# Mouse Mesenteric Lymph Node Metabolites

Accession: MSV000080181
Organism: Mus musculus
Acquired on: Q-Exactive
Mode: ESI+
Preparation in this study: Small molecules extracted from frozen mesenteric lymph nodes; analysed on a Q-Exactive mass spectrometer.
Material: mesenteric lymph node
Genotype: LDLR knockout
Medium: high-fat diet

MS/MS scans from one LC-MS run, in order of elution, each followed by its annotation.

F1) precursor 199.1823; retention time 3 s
m/z 55.055 intensiteit 3, m/z 69.071 intensiteit 17 (C5H9+ (C6H14N2O lost)), m/z 74.097 intensiteit 100 (C4H12N+ (C7H11NO lost)), m/z 83.086 intensiteit 6 (C6H11+ (C5H12N2O lost)), m/z 97.102 intensiteit 3, m/z 100.076 intensiteit 30 (C5H10NO+ (C6H13N lost)), m/z 111.117 intensiteit 5 (C8H15+ (C3H8N2O lost)), m/z 114.056 intensiteit 11, m/z 188.161 intensiteit 3, m/z 199.181 intensiteit 34 (precursor)
Call: Likely formula C11H22N2O ([M+H]+, ion C11H23N2O+).
Chance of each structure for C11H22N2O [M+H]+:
  3-cyclohexyl-1,1-diethylurea, CCN(CC)C(=O)NC1CCCCC1: 0.21
  none of these: 0.79

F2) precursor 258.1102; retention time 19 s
m/z 86.097 intensiteit 8 (C5H12N+ (C3H9O6P lost)), m/z 104.107 intensiteit 100 (C5H14NO+ (C3H7O5P lost)), m/z 105.110 intensiteit 7, m/z 112.896 intensiteit 22, m/z 122.925 intensiteit 20, m/z 125.000 intensiteit 10 (C2H6O4P+ (C6H15NO2 lost)), m/z 134.045 intensiteit 10, m/z 200.912 intensiteit 12, m/z 201.934 intensiteit 18, m/z 258.110 intensiteit 17 (precursor)
Call: Composition C8H21NO6P+; not identified further.

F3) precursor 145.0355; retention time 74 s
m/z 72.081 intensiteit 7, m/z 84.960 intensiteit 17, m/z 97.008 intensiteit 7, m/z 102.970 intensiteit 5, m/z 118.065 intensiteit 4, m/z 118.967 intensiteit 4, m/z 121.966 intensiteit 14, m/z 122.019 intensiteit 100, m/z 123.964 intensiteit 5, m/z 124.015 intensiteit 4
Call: Unknown.

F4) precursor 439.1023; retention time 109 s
m/z 70.065 intensiteit 26 (C4H8N+), m/z 81.034 intensiteit 18 (C5H5O+), m/z 99.045 intensiteit 16 (C5H7O2+), m/z 110.073 intensiteit 16, m/z 136.064 intensiteit 19, m/z 243.091 intensiteit 23 (C10H16N2O3P+ (C7H4N2O5 lost)), m/z 341.126 intensiteit 26 (C17H17N4O4+ (H3PO4 lost)), m/z 396.096 intensiteit 27 (C16H19N3O7P+ (HNCO lost)), m/z 421.092 intensiteit 25 (C17H18N4O7P+ (H2O lost)), m/z 439.102 intensiteit 100 (precursor)
Call: Likely formula C17H19N4O8P ([M+H]+, ion C17H20N4O8P+). Likely class: Pteridines and derivatives.
Chance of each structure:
  Cc1cc2nc3c(O)nc(=O)nc-3n(CC(O)C(O)C3COP(=O)(O)O3)c2cc1C as [M+H]+: 0.17
  flavin mononucleotide, Cc1cc2nc3c(O)nc(=O)nc-3n(CC(O)C(O)C(O)COP(=O)(O)O)c2cc1C as [M+H-H2O]+: 0.04
  none of these: 0.79

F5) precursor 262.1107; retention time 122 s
m/z 95.086 intensiteit 27 (C7H11+ (C4H9NO4S lost)), m/z 116.071 intensiteit 61 (C5H10NO2+ (C6H10O2S lost)), m/z 120.081 intensiteit 56 (C8H10N+ (C3H10O4S lost)), m/z 123.082 intensiteit 26, m/z 132.012 intensiteit 63 (C4H6NO2S+ (C7H14O2 lost)), m/z 132.996 intensiteit 37 (C4H5O3S+ (C7H15NO lost)), m/z 137.044 intensiteit 19, m/z 140.107 intensiteit 21 (C8H14NO+ (C3H6O3S lost)), m/z 169.088 intensiteit 22, m/z 262.110 intensiteit 100 (precursor)
Call: Likely formula C11H19NO4S ([M+H]+, ion C11H20NO4S+). Likely class: Carboxylic acids and derivatives.
Chance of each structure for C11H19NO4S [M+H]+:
  O=C(O)CCCCCCC1NC(C(=O)O)CS1 (in silico): 0.15
  none of these: 0.85

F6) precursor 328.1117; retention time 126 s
m/z 70.066 intensiteit 10 (C4H8N+), m/z 72.082 intensiteit 10 (C4H10N+), m/z 86.097 intensiteit 16 (C5H12N+), m/z 152.017 intensiteit 100 (C7H6NOS+ (C10H12N2O lost)), m/z 153.022 intensiteit 9, m/z 158.062 intensiteit 10, m/z 293.077 intensiteit 8 (C17H13N2OS+ (H2O + NH3 lost)), m/z 294.063 intensiteit 22, m/z 311.084 intensiteit 58 (C17H15N2O2S+ (NH3 lost)), m/z 312.087 intensiteit 16
Call: Best ion formula, uncertain: C17H18N3O2S+.

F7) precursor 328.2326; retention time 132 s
m/z 59.050 intensiteit 22 (C3H7O+), m/z 86.097 intensiteit 8, m/z 87.044 intensiteit 8 (C4H7O2+), m/z 89.060 intensiteit 100 (C4H9O2+), m/z 103.075 intensiteit 17 (C5H11O2+), m/z 133.086 intensiteit 49 (C6H13O3+ (C8H21NO4 lost)), m/z 147.104 intensiteit 20, m/z 177.115 intensiteit 10 (C11H15NO+•), m/z 191.131 intensiteit 6, m/z 311.206 intensiteit 17 (C14H31O7+ (NH3 lost))
Call: Composition C14H34NO7+; not identified further. Likely class: Organooxygen compounds.

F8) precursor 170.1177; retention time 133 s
m/z 55.055 intensiteit 44 (C4H7+ (C5H9NO2 lost)), m/z 72.045 intensiteit 63 (C3H6NO+ (C6H10O lost)), m/z 83.086 intensiteit 79 (C6H11+ (C3H5NO2 lost)), m/z 89.071 intensiteit 87, m/z 97.101 intensiteit 100 (C7H13+ (C2H3NO2 lost)), m/z 107.086 intensiteit 89 (C8H11+ (CH5NO2 lost)), m/z 124.112 intensiteit 41 (C8H14N+ (CH2O2 lost)), m/z 125.096 intensiteit 93 (C8H13O+ (CH3NO lost)), m/z 135.081 intensiteit 36 (C9H11O+ (H2O + NH3 lost)), m/z 170.118 intensiteit 51 (precursor)
Call: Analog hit: Azelaic acid | O=C(O)CCCCCCCC(=O)O | [M+H-H2O]+ | delta -0.9840 | +HN -O. 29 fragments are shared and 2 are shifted. That gives C9H16NO2+. Likely change: O replaced by NH (such as acid to amide). Treat the relationship as a lead only.

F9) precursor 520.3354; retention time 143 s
m/z 70.065 intensiteit 5, m/z 86.097 intensiteit 4, m/z 87.044 intensiteit 7 (C4H7O2+), m/z 89.060 intensiteit 100 (C4H9O2+), m/z 90.064 intensiteit 4, m/z 107.072 intensiteit 4, m/z 133.086 intensiteit 63 (C6H13O3+), m/z 134.091 intensiteit 5, m/z 177.112 intensiteit 18 (C8H17O4+), m/z 503.308 intensiteit 5 (C22H47O12+ (NH3 lost))
Call: Composition C22H50NO12+; not identified further. Likely class: Organooxygen compounds.

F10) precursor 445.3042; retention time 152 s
m/z 72.081 intensiteit 39 (C4H10N+), m/z 74.060 intensiteit 47 (C3H8NO+), m/z 86.097 intensiteit 100 (C5H12N+), m/z 132.102 intensiteit 19 (C6H14NO2+), m/z 185.165 intensiteit 74 (C10H21N2O+), m/z 187.147 intensiteit 11 (C14H19+), m/z 213.160 intensiteit 31 (C11H21N2O2+), m/z 215.142 intensiteit 13 (C15H19O+), m/z 233.150 intensiteit 92 (C10H21N2O4+), m/z 314.208 intensiteit 17 (C15H28N3O4+ (C6H13NO2 lost))
Call: Likely formula C21H40N4O6 ([M+H]+, ion C21H41N4O6+).

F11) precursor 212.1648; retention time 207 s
m/z 69.070 intensiteit 43 (C5H9+ (C7H13NO2 lost)), m/z 81.070 intensiteit 52 (C6H9+ (C6H13NO2 lost)), m/z 83.086 intensiteit 71 (C6H11+ (C6H11NO2 lost)), m/z 88.077 intensiteit 32 (C4H10NO+ (C8H12O lost)), m/z 93.070 intensiteit 54 (C7H9+ (C5H13NO2 lost)), m/z 107.086 intensiteit 39 (C8H11+ (C4H11NO2 lost)), m/z 121.103 intensiteit 34, m/z 149.133 intensiteit 91 (C11H17+ (CH5NO2 lost)), m/z 166.161 intensiteit 90, m/z 212.165 intensiteit 100 (precursor)
Call: Composition C12H22NO2+; not identified further.

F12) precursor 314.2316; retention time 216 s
m/z 60.082 intensiteit 12 (C3H10N+), m/z 69.071 intensiteit 5 (C5H9+), m/z 81.071 intensiteit 4 (C6H9+), m/z 85.029 intensiteit 100 (C4H5O2+), m/z 109.102 intensiteit 4 (C8H13+), m/z 135.118 intensiteit 5 (C10H15+ (C7H17NO4 lost)), m/z 153.129 intensiteit 17, m/z 232.931 intensiteit 5, m/z 255.163 intensiteit 11, m/z 314.232 intensiteit 50 (precursor)
Call: Composition C17H32NO4+; not identified further.

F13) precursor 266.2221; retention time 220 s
m/z 95.060 intensiteit 100 (C5H7N2+ (C10H21NO lost)), m/z 95.087 intensiteit 3, m/z 96.064 intensiteit 6, m/z 112.087 intensiteit 73 (C5H10N3+ (C10H18O lost)), m/z 123.081 intensiteit 2, m/z 136.063 intensiteit 3, m/z 220.908 intensiteit 2, m/z 248.215 intensiteit 7, m/z 266.222 intensiteit 79 (precursor)
Call: Likely formula C15H27N3O ([M+H]+, ion C15H28N3O+). Likely class: Fatty Acyls.

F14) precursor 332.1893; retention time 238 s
m/z 86.007 intensiteit 17 (C3H4NS+), m/z 93.070 intensiteit 20 (C7H9+), m/z 97.011 intensiteit 23 (C5H5S+), m/z 132.012 intensiteit 38 (C4H6NO2S+), m/z 154.125 intensiteit 23, m/z 212.111 intensiteit 45 (C11H18NOS+ (C5H12O3 lost)), m/z 230.121 intensiteit 20 (C11H20NO2S+ (C5H10O2 lost)), m/z 258.116 intensiteit 25 (C12H20NO3S+ (C4H10O lost)), m/z 315.162 intensiteit 26 (C16H27O4S+ (NH3 lost)), m/z 332.189 intensiteit 100 (precursor)
Call: Likely formula C16H29NO4S ([M+H]+, ion C16H30NO4S+). Likely class: Carboxylic acids and derivatives.
Chance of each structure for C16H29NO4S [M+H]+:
  CCCCOC(=O)CCCCCCCC1NC(C(=O)O)CS1 (in silico): 0.15
  none of these: 0.85

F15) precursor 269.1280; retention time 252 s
m/z 95.086 intensiteit 9 (C7H11+ (C9H6N2O2 lost)), m/z 196.114 intensiteit 8, m/z 225.105 intensiteit 10, m/z 226.109 intensiteit 28 (C14H14N2O+•), m/z 239.081 intensiteit 27 (C14H11N2O2+ (C2H6 lost)), m/z 241.137 intensiteit 11, m/z 250.181 intensiteit 10, m/z 254.105 intensiteit 100 (C15H14N2O2+•), m/z 255.108 intensiteit 23, m/z 269.128 intensiteit 58 (precursor)
Call: Likely formula C16H16N2O2 ([M+H]+, ion C16H17N2O2+).
Chance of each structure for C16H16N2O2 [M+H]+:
  C=C1C=C(C)c2cc3c(C)cc(O)nc3c(O)c2N1C: 0.15
  CC1=CC(C)N2C(=O)C3=C4C(C)=CC(C)N4C(=O)C3=C12: 0.08
  CC1=C(C)CC2=C(C1)C(=O)c1nc(C)c(C)nc1C2=O: 0.08
  CC1(C)C(=O)Nc2cc3c4c([nH]c3cc21)C(=O)CCC4 (in silico): 0.03
  none of these: 0.66

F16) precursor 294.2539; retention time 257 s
m/z 81.071 intensiteit 6 (C6H9+), m/z 93.071 intensiteit 6 (C7H9+), m/z 95.060 intensiteit 100 (C5H7N2+ (C12H25NO lost)), m/z 95.086 intensiteit 5 (C7H11+ (C10H21N3O lost)), m/z 96.065 intensiteit 7, m/z 112.087 intensiteit 77 (C5H10N3+ (C12H22O lost)), m/z 271.096 intensiteit 10, m/z 276.246 intensiteit 3, m/z 277.218 intensiteit 4, m/z 294.253 intensiteit 72 (precursor)
Call: Likely formula C17H31N3O ([M+H]+, ion C17H32N3O+). Likely class: Fatty Acyls.

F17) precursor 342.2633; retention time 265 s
m/z 60.081 intensiteit 10 (C3H10N+), m/z 69.071 intensiteit 2, m/z 85.028 intensiteit 100 (C4H5O2+), m/z 93.071 intensiteit 2 (C7H9+), m/z 163.150 intensiteit 3, m/z 181.160 intensiteit 3, m/z 240.236 intensiteit 10, m/z 283.195 intensiteit 6, m/z 342.264 intensiteit 36 (precursor)
Call: Tentative: CAR 12:1 (C19H36NO4, [M]+). Double-bond position and branching are not determined.

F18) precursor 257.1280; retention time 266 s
m/z 58.066 intensiteit 8 (C3H8N+ (C12H9NO2 lost)), m/z 104.108 intensiteit 4, m/z 172.077 intensiteit 2, m/z 187.087 intensiteit 19 (C11H11N2O+ (C4H6O lost)), m/z 188.092 intensiteit 3, m/z 200.074 intensiteit 11, m/z 215.082 intensiteit 59 (C12H11N2O2+ (C3H6 lost)), m/z 216.089 intensiteit 10 (C12H12N2O2+•), m/z 240.270 intensiteit 7, m/z 257.128 intensiteit 100 (precursor)
Call: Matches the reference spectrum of IPPD-Q. Formula C15H16N2O2, ion [M+H]+, structure CC(C)NC1=CC(=O)C(Nc2ccccc2)=CC1=O.

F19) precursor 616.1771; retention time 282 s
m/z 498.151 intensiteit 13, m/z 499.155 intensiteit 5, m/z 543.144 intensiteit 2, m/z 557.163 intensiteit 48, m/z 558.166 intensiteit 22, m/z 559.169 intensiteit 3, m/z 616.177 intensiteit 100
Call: Unknown.

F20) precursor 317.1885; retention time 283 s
m/z 69.071 intensiteit 20 (C5H9+), m/z 81.071 intensiteit 20 (C6H9+), m/z 83.086 intensiteit 24 (C6H11+), m/z 95.087 intensiteit 22 (C7H11+), m/z 113.060 intensiteit 100 (C6H9O2+), m/z 156.175 intensiteit 26 (C10H22N+ (C5H7NO3S lost)), m/z 214.165 intensiteit 43, m/z 214.184 intensiteit 46, m/z 300.166 intensiteit 21, m/z 317.190 intensiteit 39 (precursor)
Call: Likely formula C15H28N2O3S ([M+H]+, ion C15H29N2O3S+). Likely class: Carboxylic acids and derivatives.
Chance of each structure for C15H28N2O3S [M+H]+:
  CCCCCCCCCC1NC(C(=O)NCC(=O)O)CS1 (in silico): 0.22
  none of these: 0.78

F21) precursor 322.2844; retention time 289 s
m/z 57.071 intensiteit 4, m/z 95.060 intensiteit 100 (C5H7N2+), m/z 96.065 intensiteit 5, m/z 112.087 intensiteit 79 (C5H10N3+), m/z 113.092 intensiteit 6, m/z 126.022 intensiteit 7, m/z 304.279 intensiteit 4, m/z 322.285 intensiteit 73 (precursor)
Call: Likely formula C19H35N3O ([M+H]+, ion C19H36N3O+). Likely class: Fatty Acyls.
Chance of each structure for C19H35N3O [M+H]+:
  histamine-C14:0, CCCCCCCCCCCCCC(=O)NCCc1ncc[nH]1: 0.17
  none of these: 0.83

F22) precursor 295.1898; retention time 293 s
m/z 57.070 intensiteit 42 (C4H9+), m/z 81.070 intensiteit 29 (C6H9+), m/z 85.028 intensiteit 89 (C4H5O2+), m/z 95.085 intensiteit 31 (C7H11+), m/z 101.023 intensiteit 36 (C4H5O3+ (C13H22O lost)), m/z 133.065 intensiteit 46 (C9H9O+ (C8H18O3 lost)), m/z 139.112 intensiteit 26 (C9H15O+ (C8H12O3 lost)), m/z 175.112 intensiteit 27 (C12H15O+ (C5H12O3 lost)), m/z 221.117 intensiteit 100 (C13H17O3+ (C4H10O lost)), m/z 279.231 intensiteit 27
Call: Composition C17H27O4+; not identified further.

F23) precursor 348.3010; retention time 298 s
m/z 69.071 intensiteit 3, m/z 81.070 intensiteit 5 (C6H9+), m/z 83.086 intensiteit 3, m/z 95.060 intensiteit 100 (C5H7N2+), m/z 95.086 intensiteit 9 (C7H11+), m/z 109.102 intensiteit 3, m/z 112.087 intensiteit 81 (C5H10N3+), m/z 136.062 intensiteit 25 (C7H8N2O+•), m/z 333.281 intensiteit 4, m/z 348.300 intensiteit 80 (precursor)
Call: Likely formula C21H37N3O ([M+H]+, ion C21H38N3O+). Likely class: Fatty Acyls.

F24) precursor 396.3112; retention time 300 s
m/z 60.081 intensiteit 15 (C3H10N+), m/z 69.070 intensiteit 7 (C5H9+), m/z 81.071 intensiteit 5 (C6H9+), m/z 83.086 intensiteit 5 (C6H11+), m/z 85.028 intensiteit 100 (C4H5O2+), m/z 95.060 intensiteit 12, m/z 112.087 intensiteit 10, m/z 119.086 intensiteit 5 (C9H11+), m/z 138.022 intensiteit 8, m/z 396.311 intensiteit 49 (precursor)
Call: Composition C23H42NO4+; not identified further. Likely class: Fatty Acyls.

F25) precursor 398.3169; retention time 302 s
m/z 83.060 intensiteit 2, m/z 85.028 intensiteit 4, m/z 95.060 intensiteit 100 (C5H7N2+), m/z 96.064 intensiteit 5, m/z 112.087 intensiteit 96 (C5H10N3+), m/z 113.090 intensiteit 5, m/z 119.086 intensiteit 3, m/z 133.061 intensiteit 2, m/z 380.307 intensiteit 5 (C25H38N3+ (H2O lost)), m/z 398.317 intensiteit 63 (precursor)
Call: Likely formula C25H39N3O ([M+H]+, ion C25H40N3O+). Likely class: Fatty Acyls.

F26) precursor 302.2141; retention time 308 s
m/z 69.070 intensiteit 22 (C5H9+), m/z 81.070 intensiteit 29 (C6H9+), m/z 87.026 intensiteit 23 (C4H7S+), m/z 88.076 intensiteit 41 (C4H10NO+), m/z 95.086 intensiteit 28 (C7H11+), m/z 106.086 intensiteit 77 (C4H12NO2+ (C12H20S lost)), m/z 198.222 intensiteit 42 (C13H28N+ (C3H4O2S lost)), m/z 256.209 intensiteit 22 (C15H30NS+ (CH2O2 lost)), m/z 285.188 intensiteit 28 (C16H29O2S+ (NH3 lost)), m/z 302.214 intensiteit 100 (precursor)
Call: Likely formula C16H31NO2S ([M+H]+, ion C16H32NO2S+). Likely class: Carboxylic acids and derivatives.
Chance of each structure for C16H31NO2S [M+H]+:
  2-dodecyl-1,3-thiazolidine-4-carboxylic acid, CCCCCCCCCCCCC1NC(C(=O)O)CS1: 0.45
  none of these: 0.55

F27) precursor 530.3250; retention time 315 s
m/z 62.060 intensiteit 63 (C2H8NO+), m/z 67.055 intensiteit 25 (C5H7+), m/z 79.054 intensiteit 17 (C6H7+), m/z 81.070 intensiteit 29 (C6H9+), m/z 91.054 intensiteit 17 (C7H7+), m/z 93.070 intensiteit 24 (C7H9+), m/z 95.086 intensiteit 24 (C7H11+), m/z 104.107 intensiteit 32 (C5H14NO+), m/z 389.305 intensiteit 100 (C25H41O3+ (C2H8NO4P lost)), m/z 390.308 intensiteit 37
Call: Composition C27H49NO7P+; not identified further. Likely class: Glycerophospholipids.

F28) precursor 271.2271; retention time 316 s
m/z 57.070 intensiteit 52 (C4H9+), m/z 69.070 intensiteit 89 (C5H9+), m/z 81.070 intensiteit 75 (C6H9+ (C10H22O3 lost)), m/z 83.086 intensiteit 71 (C6H11+ (C10H20O3 lost)), m/z 95.086 intensiteit 100 (C7H11+ (C9H20O3 lost)), m/z 97.101 intensiteit 72 (C7H13+ (C9H18O3 lost)), m/z 109.101 intensiteit 76 (C8H13+ (C8H18O3 lost)), m/z 135.117 intensiteit 42 (C10H15+ (C6H16O3 lost)), m/z 217.195 intensiteit 55 (C16H25+ (3 H2O lost)), m/z 271.227 intensiteit 71 (precursor)
Call: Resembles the [M+H]+ spectrum of FA 18:2;O (m/z 297.2424); the precursor differs by -C2H2. (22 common, 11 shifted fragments) That gives C16H30O3 ([M+H]+). Reads as C2H2 fewer. The scaffold is a hypothesis.

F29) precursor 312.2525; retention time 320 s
m/z 60.045 intensiteit 30 (C2H6NO+), m/z 69.070 intensiteit 30 (C5H9+), m/z 81.070 intensiteit 29 (C6H9+), m/z 83.086 intensiteit 30 (C6H11+), m/z 95.086 intensiteit 46 (C7H11+), m/z 97.101 intensiteit 38 (C7H13+), m/z 270.242 intensiteit 41 (C16H32NO2+ (C2H2O lost)), m/z 294.242 intensiteit 94 (C18H32NO2+ (H2O lost)), m/z 295.247 intensiteit 27, m/z 312.252 intensiteit 100 (precursor)
Call: Composition C18H34NO3+; not identified further.

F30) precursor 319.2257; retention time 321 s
m/z 67.055 intensiteit 29 (C5H7+), m/z 69.070 intensiteit 25 (C5H9+), m/z 71.086 intensiteit 54 (C5H11+), m/z 81.070 intensiteit 39 (C6H9+), m/z 93.070 intensiteit 26 (C7H9+), m/z 99.081 intensiteit 32 (C6H11O+), m/z 105.070 intensiteit 29 (C8H9+), m/z 119.086 intensiteit 37 (C9H11+), m/z 151.112 intensiteit 42 (C10H15O+ (C10H16O2 lost)), m/z 319.223 intensiteit 100 (precursor)
Call: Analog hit: FA 20:4;O | [M+H-H2O]+ | delta +15.9949 | +O. 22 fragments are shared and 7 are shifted. That gives C20H31O3+. The link is tentative.

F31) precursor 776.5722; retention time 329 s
m/z 57.070 intensiteit 23 (C4H9+), m/z 71.086 intensiteit 23 (C5H11+), m/z 73.065 intensiteit 10 (C4H9O+), m/z 85.101 intensiteit 16 (C6H13+), m/z 87.044 intensiteit 12 (C4H7O2+), m/z 89.060 intensiteit 100 (C4H9O2+), m/z 117.091 intensiteit 10 (C6H13O2+), m/z 133.086 intensiteit 48 (C6H13O3+), m/z 177.112 intensiteit 14 (C8H17O4+), m/z 447.347 intensiteit 5
Call: Likely formula C38H78O14 ([M+NH4]+, ion C38H82NO14+). Likely class: Organooxygen compounds.
Chance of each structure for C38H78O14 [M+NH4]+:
  CCCCCCCCCCCCOCCOCCOCCOCCOCCOCCOCCOCCOCCOCCOCCOCCOCCO: 0.47
  none of these: 0.53

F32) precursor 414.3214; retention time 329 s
m/z 57.070 intensiteit 19 (C4H9+), m/z 71.086 intensiteit 41 (C5H11+), m/z 85.101 intensiteit 29 (C6H13+), m/z 89.060 intensiteit 65, m/z 119.086 intensiteit 31 (C9H11+), m/z 121.065 intensiteit 68 (C8H9O+), m/z 133.086 intensiteit 31, m/z 165.091 intensiteit 47 (C10H13O2+), m/z 271.153 intensiteit 100 (C14H23O5+ (C9H21N lost)), m/z 272.157 intensiteit 20
Call: Composition C23H44NO5+; not identified further.

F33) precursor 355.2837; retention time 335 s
m/z 67.055 intensiteit 41, m/z 81.070 intensiteit 76 (C6H9+), m/z 95.085 intensiteit 75 (C7H11+), m/z 109.101 intensiteit 50 (C8H13+), m/z 121.101 intensiteit 30 (C9H13+), m/z 123.118 intensiteit 32, m/z 245.226 intensiteit 50 (C18H29+ (C3H10O4 lost)), m/z 263.236 intensiteit 49 (C18H31O+ (C3H8O3 lost)), m/z 337.273 intensiteit 31 (C21H37O3+ (H2O lost)), m/z 355.282 intensiteit 100 (precursor)
Call: C21H38O4, [M+H]+: MG 18:2 or an isomer (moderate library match). Class: monoacylglycerol.

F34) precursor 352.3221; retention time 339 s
m/z 67.055 intensiteit 48 (C5H7+), m/z 69.070 intensiteit 29 (C5H9+), m/z 81.070 intensiteit 90 (C6H9+), m/z 83.086 intensiteit 36 (C6H11+), m/z 95.086 intensiteit 100 (C7H11+), m/z 109.101 intensiteit 60 (C8H13+), m/z 123.117 intensiteit 31 (C9H15+), m/z 184.074 intensiteit 38, m/z 335.294 intensiteit 93 (C22H39O2+ (NH3 lost)), m/z 336.297 intensiteit 30
Call: C22H42NO2+ fits the precursor and fragments; [M+H]+ of C22H41NO2. Structure not assigned.

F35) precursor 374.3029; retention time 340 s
m/z 57.071 intensiteit 1 (C4H9+), m/z 62.061 intensiteit 1 (C2H8NO+), m/z 70.066 intensiteit 2 (C4H8N+), m/z 81.070 intensiteit 1 (C6H9+), m/z 83.086 intensiteit 2 (C6H11+), m/z 95.061 intensiteit 1, m/z 95.086 intensiteit 2 (C7H11+), m/z 97.102 intensiteit 1 (C7H13+), m/z 109.102 intensiteit 2 (C8H13+), m/z 374.304 intensiteit 100 (precursor)
Call: Composition C22H41NNaO2+; not identified further. Another ion of the same compound would help confirm this.

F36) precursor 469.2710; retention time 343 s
m/z 89.060 intensiteit 15, m/z 98.984 intensiteit 53 (H4O4P+), m/z 119.086 intensiteit 10 (C9H11+), m/z 133.101 intensiteit 11 (C10H13+), m/z 155.010 intensiteit 100 (C3H8O5P+), m/z 183.042 intensiteit 91 (C5H12O5P+), m/z 184.046 intensiteit 10, m/z 203.179 intensiteit 10 (C15H23+), m/z 269.226 intensiteit 19 (C20H29+), m/z 287.236 intensiteit 25 (C20H31O+ (C5H11O5P lost))
Call: Composition C25H42O6P+; not identified further. Another ion of the same compound would help confirm this.

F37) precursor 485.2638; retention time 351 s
m/z 81.070 intensiteit 11 (C6H9+), m/z 95.086 intensiteit 11 (C7H11+), m/z 98.984 intensiteit 10, m/z 127.016 intensiteit 11, m/z 148.998 intensiteit 68 (C2H7NaO4P+), m/z 155.010 intensiteit 16, m/z 183.042 intensiteit 25, m/z 337.273 intensiteit 11, m/z 377.267 intensiteit 10, m/z 485.264 intensiteit 100 (precursor)
Call: Likely formula C23H43O7P ([M+Na]+, ion C23H43NaO7P+). Likely class: Glycerophospholipids.
Chance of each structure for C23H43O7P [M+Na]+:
  CCCCCC=CCC=CCCCCCCCC(=O)OCC(O)COP(=O)(O)OCC: 0.47
  CCCCCC=CCC=CCCCCCCCC(=O)OC(CO)COP(=O)(O)OCC (in silico): 0.04
  none of these: 0.49

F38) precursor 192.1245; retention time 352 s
m/z 109.076 intensiteit 46 (C6H9N2+ (C3H5N3 lost)), m/z 110.071 intensiteit 97 (C5H8N3+ (C4H6N2 lost)), m/z 111.092 intensiteit 37 (C6H11N2+ (C3H3N3 lost)), m/z 112.087 intensiteit 48 (C5H10N3+ (C4H4N2 lost)), m/z 136.087 intensiteit 33 (C7H10N3+ (C2H4N2 lost)), m/z 149.082 intensiteit 54 (C7H9N4+ (C2H5N lost)), m/z 150.105 intensiteit 50, m/z 151.098 intensiteit 73 (C7H11N4+ (C2H3N lost)), m/z 175.098 intensiteit 29 (C9H11N4+ (NH3 lost)), m/z 192.124 intensiteit 100 (precursor)
Call: Composition C9H14N5+; not identified further.
